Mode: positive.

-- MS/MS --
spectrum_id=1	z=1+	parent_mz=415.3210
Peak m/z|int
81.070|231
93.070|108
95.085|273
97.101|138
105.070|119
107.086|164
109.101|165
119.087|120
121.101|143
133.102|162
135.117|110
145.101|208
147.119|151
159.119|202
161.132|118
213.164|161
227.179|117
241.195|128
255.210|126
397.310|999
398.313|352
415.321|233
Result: Ion formula C27H43O3+; adduct and structure open. Likely class: Steroids and steroid derivatives. Estimated probability 0.99. It comes off at 4.6 min.
Fragment ions: 81.070: C6H9+ | 93.070: C7H9+ | 95.085: C7H11+ | 97.101: C7H13+ | 105.070: C8H9+ | 107.086: C8H11+ | 109.101: C8H13+ | 119.087: C9H11+ | 133.102: C10H13+ | 135.117: C10H15+ | 145.101: C11H13+ | 161.132: C12H17+ | 213.164: C16H21+ | 227.179: C17H23+ (C10H20O3 lost) | 241.195: C18H25+ (C9H18O3 lost) | 255.210: C19H27+ (C8H16O3 lost) | 397.310: C27H41O2+ (H2O lost) | 415.321: precursor

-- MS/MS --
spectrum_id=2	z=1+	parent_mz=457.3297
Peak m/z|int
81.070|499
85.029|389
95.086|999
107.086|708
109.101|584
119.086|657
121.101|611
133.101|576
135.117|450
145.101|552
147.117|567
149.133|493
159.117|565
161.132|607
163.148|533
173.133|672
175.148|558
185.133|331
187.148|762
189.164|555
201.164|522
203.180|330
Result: Ion formula C29H45O4+; adduct and structure open. Estimated probability 1.00. It comes off at 4.5 min.
Fragment ions: 81.070: C6H9+ | 85.029: C4H5O2+ | 95.086: C7H11+ | 107.086: C8H11+ | 109.101: C8H13+ | 119.086: C9H11+ | 133.101: C10H13+ | 135.117: C10H15+ | 145.101: C11H13+ | 147.117: C11H15+ | 149.133: C11H17+ | 159.117: C12H15+ | 161.132: C12H17+ | 163.148: C12H19+ | 173.133: C13H17+ | 175.148: C13H19+ | 185.133: C14H17+ | 187.148: C14H19+ | 189.164: C14H21+ | 201.164: C15H21+ | 203.180: C15H23+

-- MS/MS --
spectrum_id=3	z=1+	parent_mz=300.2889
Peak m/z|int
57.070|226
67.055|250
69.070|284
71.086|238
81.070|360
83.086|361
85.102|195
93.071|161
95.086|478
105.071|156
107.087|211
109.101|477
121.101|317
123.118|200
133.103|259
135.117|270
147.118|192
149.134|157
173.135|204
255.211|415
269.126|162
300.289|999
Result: Ion formula C18H38NO2+; adduct and structure open. Estimated probability 0.93. It comes off at 4.4 min.
Structure candidates for C18H34O2 [M+NH4]+, most likely first: 6% hex-5-enyl dodecanoate, C=CCCCCOC(=O)CCCCCCCCCCC | 3% hexadec-15-enyl acetate, C=CCCCCCCCCCCCCCCOC(C)=O | 91% other
Fragment ions: 57.070: C4H9+ | 67.055: C5H7+ | 69.070: C5H9+ | 71.086: C5H11+ | 81.070: C6H9+ | 83.086: C6H11+ | 85.102: C6H13+ | 93.071: C7H9+ | 95.086: C7H11+ | 105.071: C8H9+ (C10H29NO2 lost) | 107.087: C8H11+ (C10H27NO2 lost) | 109.101: C8H13+ (C10H25NO2 lost) | 123.118: C9H15+ (C9H23NO2 lost) | 135.117: C10H15+ (C8H23NO2 lost) | 147.118: C11H15+ (C7H23NO2 lost) | 300.289: precursor

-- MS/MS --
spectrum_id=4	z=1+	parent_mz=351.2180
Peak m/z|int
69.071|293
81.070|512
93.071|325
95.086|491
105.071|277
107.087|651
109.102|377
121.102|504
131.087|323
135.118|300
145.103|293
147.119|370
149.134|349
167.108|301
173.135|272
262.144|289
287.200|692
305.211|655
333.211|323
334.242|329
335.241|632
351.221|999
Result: C20H31O5+; most likely C20H30O5 as [M+H]+. No structure assigned. Estimated probability 0.89. It comes off at 4.4 min.
Fragment ions: 69.071: C5H9+ | 81.070: C6H9+ | 93.071: C7H9+ | 95.086: C7H11+ | 105.071: C8H9+ | 107.087: C8H11+ | 109.102: C8H13+ | 135.118: C10H15+ | 149.134: C11H17+ | 167.108: C10H15O2+ (C10H16O3 lost) | 287.200: C19H27O2+ (CH2O2 + H2O lost) | 305.211: C19H29O3+ (CH2O2 lost) | 351.221: precursor

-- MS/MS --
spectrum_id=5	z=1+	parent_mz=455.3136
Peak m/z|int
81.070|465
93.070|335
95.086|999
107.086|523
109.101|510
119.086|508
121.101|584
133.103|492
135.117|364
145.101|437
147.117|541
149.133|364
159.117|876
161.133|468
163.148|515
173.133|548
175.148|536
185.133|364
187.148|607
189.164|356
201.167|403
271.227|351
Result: Ion formula C29H43O4+; adduct and structure open. Estimated probability 1.00. It comes off at 4.6 min.
Fragment ions: 81.070: C6H9+ | 93.070: C7H9+ | 95.086: C7H11+ | 107.086: C8H11+ | 109.101: C8H13+ | 119.086: C9H11+ | 135.117: C10H15+ | 145.101: C11H13+ | 147.117: C11H15+ | 149.133: C11H17+ | 159.117: C12H15+ | 161.133: C12H17+ | 163.148: C12H19+ | 173.133: C13H17+ | 175.148: C13H19+ | 185.133: C14H17+ | 187.148: C14H19+ | 189.164: C14H21+ | 271.227: C16H31O3+ (C13H12O lost)

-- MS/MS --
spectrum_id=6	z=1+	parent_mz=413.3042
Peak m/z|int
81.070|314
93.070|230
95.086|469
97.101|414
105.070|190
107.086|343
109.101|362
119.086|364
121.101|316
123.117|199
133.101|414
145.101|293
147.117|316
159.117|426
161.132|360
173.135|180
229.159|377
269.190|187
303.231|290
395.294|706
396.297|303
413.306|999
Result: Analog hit: 9-acetyl-17-hydroxy-10,14-dimethyl-20-oxahexacyclo[11.9.0.0<2,10>.0<4,9>.0<14, 19>.0<19,21>]docosane | CC(=O)C12CCCCC1CC1C3CC4OC45CC(O)CCC5(C)C3CCC12C | [M+H-H2O]+ | delta +44.0262 | +C2H4O. Ion formula C27H41O3+. The scaffold is a hypothesis. It comes off at 4.4 min.
Fragment ions: 81.070: C6H9+ | 93.070: C7H9+ | 95.086: C7H11+ | 105.070: C8H9+ | 107.086: C8H11+ | 109.101: C8H13+ | 119.086: C9H11+ | 133.101: C10H13+ | 145.101: C11H13+ | 147.117: C11H15+ | 159.117: C12H15+ | 161.132: C12H17+ | 229.159: C16H21O+ (C11H20O2 lost) | 269.190: C19H25O+ (C8H16O2 lost) | 395.294: C27H39O2+ (H2O lost) | 413.306: precursor

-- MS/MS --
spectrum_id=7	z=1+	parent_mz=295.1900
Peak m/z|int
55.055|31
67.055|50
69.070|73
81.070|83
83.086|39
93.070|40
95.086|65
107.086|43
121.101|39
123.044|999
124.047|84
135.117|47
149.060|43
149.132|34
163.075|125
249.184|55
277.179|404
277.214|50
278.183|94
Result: C17H27O4+; most likely C17H26O4 as [M+H]+. No structure assigned. Estimated probability 0.99. It comes off at 4.5 min.
Structure candidates for C17H26O4 [M+H]+, most likely first: 20% O=C(O)CCCCCCCCCCc1cc(O)cc(O)c1 (in silico) | 4% 11-(3,4-dihydroxyphenyl)undecanoic acid, O=C(O)CCCCCCCCCCc1ccc(O)c(O)c1 | 76% other
Fragment ions: 67.055: C5H7+ | 69.070: C5H9+ | 81.070: C6H9+ | 93.070: C7H9+ | 95.086: C7H11+ | 107.086: C8H11+ (C9H16O4 lost) | 123.044: C7H7O2+ (C10H20O2 lost) | 135.117: C10H15+ (C7H12O4 lost) | 149.060: C9H9O2+ (C8H18O2 lost) | 163.075: C10H11O2+ (C7H16O2 lost) | 249.184: C16H25O2+ (CH2O2 lost) | 277.179: C17H25O3+ (H2O lost)

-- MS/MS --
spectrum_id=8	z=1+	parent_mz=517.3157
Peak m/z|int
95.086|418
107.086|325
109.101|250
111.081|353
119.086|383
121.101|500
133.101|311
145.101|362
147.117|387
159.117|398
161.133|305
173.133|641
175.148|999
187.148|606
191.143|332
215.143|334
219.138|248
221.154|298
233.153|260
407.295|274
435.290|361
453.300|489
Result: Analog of ilexgeninA (CC1CCC2(C(=O)O)CCC3(C)C(=CCC4C5(C)CCC(O)C(C)(C(=O)O)C5CCC43C)C2C1(C)O); mass difference +13.9793, +O -H2. So [M+H]+ of C30H44O7. Probably CH2 oxidized to a carbonyl; the site is not known. Treat the relationship as a lead only. It comes off at 4.4 min.
Fragment ions: 95.086: C7H11+ | 107.086: C8H11+ | 109.101: C8H13+ | 119.086: C9H11+ | 133.101: C10H13+ | 145.101: C11H13+ | 147.117: C11H15+ | 159.117: C12H15+ | 161.133: C12H17+ | 173.133: C13H17+ | 175.148: C13H19+ | 187.148: C14H19+ | 191.143: C13H19O+ | 215.143: C15H19O+ | 219.138: C14H19O2+ | 221.154: C14H21O2+ | 233.153: C15H21O2+ | 407.295: C28H39O2+ (C2H6O5 lost) | 435.290: C29H39O3+ (CH6O4 lost) | 453.300: C29H41O4+ (CH2O2 + H2O lost)

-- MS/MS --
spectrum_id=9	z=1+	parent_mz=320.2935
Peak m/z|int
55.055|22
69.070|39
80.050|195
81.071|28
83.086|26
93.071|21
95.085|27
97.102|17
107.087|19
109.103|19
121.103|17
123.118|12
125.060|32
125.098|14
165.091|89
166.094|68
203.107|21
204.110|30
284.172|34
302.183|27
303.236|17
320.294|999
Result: Ion formula C21H38NO+; adduct and structure open. Estimated probability 0.97. It comes off at 4.4 min.
Fragment ions: 55.055: C4H7+ | 69.070: C5H9+ | 80.050: C5H6N+ | 81.071: C6H9+ | 83.086: C6H11+ | 93.071: C7H9+ | 95.085: C7H11+ | 97.102: C7H13+ | 107.087: C8H11+ | 109.103: C8H13+ | 123.118: C9H15+ (C12H23NO lost) | 125.098: C8H13O+ (C13H25N lost) | 320.294: precursor

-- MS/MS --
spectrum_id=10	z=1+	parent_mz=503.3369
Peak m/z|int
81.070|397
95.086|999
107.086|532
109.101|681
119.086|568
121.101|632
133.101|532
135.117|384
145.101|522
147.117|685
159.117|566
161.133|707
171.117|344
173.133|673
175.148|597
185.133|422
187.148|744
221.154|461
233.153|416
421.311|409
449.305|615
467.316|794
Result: [M+H]+ of C30H46O6. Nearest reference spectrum ilexgeninA, CC1CCC2(C(=O)O)CCC3(C)C(=CCC4C5(C)CCC(O)C(C)(C(=O)O)C5CCC43C)C2C1(C)O; the fit is partial, so an isomer is as likely. It comes off at 4.6 min.
Fragment ions: 81.070: C6H9+ | 95.086: C7H11+ | 107.086: C8H11+ | 109.101: C8H13+ | 119.086: C9H11+ | 133.101: C10H13+ | 135.117: C10H15+ | 145.101: C11H13+ | 147.117: C11H15+ | 159.117: C12H15+ | 161.133: C12H17+ | 171.117: C13H15+ | 173.133: C13H17+ | 175.148: C13H19+ | 185.133: C14H17+ | 187.148: C14H19+ | 221.154: C14H21O2+ | 421.311: C29H41O2+ (CH6O4 lost) | 467.316: C30H43O4+ (2 H2O lost)

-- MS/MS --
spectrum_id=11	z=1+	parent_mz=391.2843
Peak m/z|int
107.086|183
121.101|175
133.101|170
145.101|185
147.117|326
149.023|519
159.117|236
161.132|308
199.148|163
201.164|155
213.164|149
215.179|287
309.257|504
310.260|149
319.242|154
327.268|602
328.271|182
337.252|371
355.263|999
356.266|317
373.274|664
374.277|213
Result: Putatively 12-Ketolithocholic acid (C24H38O4, [M+H]+): C1C(=O)C2(C)C(C(C)CCC(=O)O)CCC2C2CCC3CC(O)CCC3(C)C12. Belongs to Lipids and lipid-like molecules / Steroids and steroid derivatives. It comes off at 4.6 min.
Fragment ions: 107.086: C8H11+ | 133.101: C10H13+ | 145.101: C11H13+ | 147.117: C11H15+ | 159.117: C12H15+ | 161.132: C12H17+ | 199.148: C15H19+ (C9H20O4 lost) | 201.164: C15H21+ (C9H18O4 lost) | 213.164: C16H21+ (C8H18O4 lost) | 215.179: C16H23+ (C8H16O4 lost) | 309.257: C23H33+ (CH6O4 lost) | 319.242: C24H31+ (H8O4 lost) | 327.268: C23H35O+ (CH2O2 + H2O lost) | 337.252: C24H33O+ (3 H2O lost) | 355.263: C24H35O2+ (2 H2O lost) | 373.274: C24H37O3+ (H2O lost)

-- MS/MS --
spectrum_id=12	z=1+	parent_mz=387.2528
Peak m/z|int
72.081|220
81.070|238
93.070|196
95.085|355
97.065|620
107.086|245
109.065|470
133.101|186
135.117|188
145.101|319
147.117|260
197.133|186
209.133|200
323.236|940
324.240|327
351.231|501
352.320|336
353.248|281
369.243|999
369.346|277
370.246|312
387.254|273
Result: Ion formula C24H35O4+; adduct and structure open. Likely class: Steroids and steroid derivatives. Estimated probability 1.00. It comes off at 4.5 min.
Fragment ions: 81.070: C6H9+ | 93.070: C7H9+ | 95.085: C7H11+ | 97.065: C6H9O+ | 107.086: C8H11+ | 109.065: C7H9O+ | 133.101: C10H13+ | 135.117: C10H15+ | 145.101: C11H13+ | 147.117: C11H15+ | 197.133: C15H17+ (C9H18O4 lost) | 209.133: C16H17+ (C8H18O4 lost) | 323.236: C23H31O+ (CH2O2 + H2O lost) | 351.231: C24H31O2+ (2 H2O lost) | 369.243: C24H33O3+ (H2O lost) | 387.254: precursor

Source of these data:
Organism or sample type: Mus musculus
Instrument: Q-Exactive
Study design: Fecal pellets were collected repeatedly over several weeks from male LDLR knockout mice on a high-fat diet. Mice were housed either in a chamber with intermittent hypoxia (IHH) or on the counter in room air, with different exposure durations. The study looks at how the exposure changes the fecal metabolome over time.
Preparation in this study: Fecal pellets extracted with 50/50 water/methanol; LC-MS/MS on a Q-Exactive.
Material: feces
Dose: 8 weeks
Genotype: LDLR knockout
Cage: 1
Extract: 50/50 water/methanol
Treatment: intermittent hypoxia (IHH)
Medium: high-fat diet
Time: collection 1
Latitude and longitude as deposited: 32.84 N, 117.26 W
Setting: In chamber
Data set: Mouse Fecal Metabolites
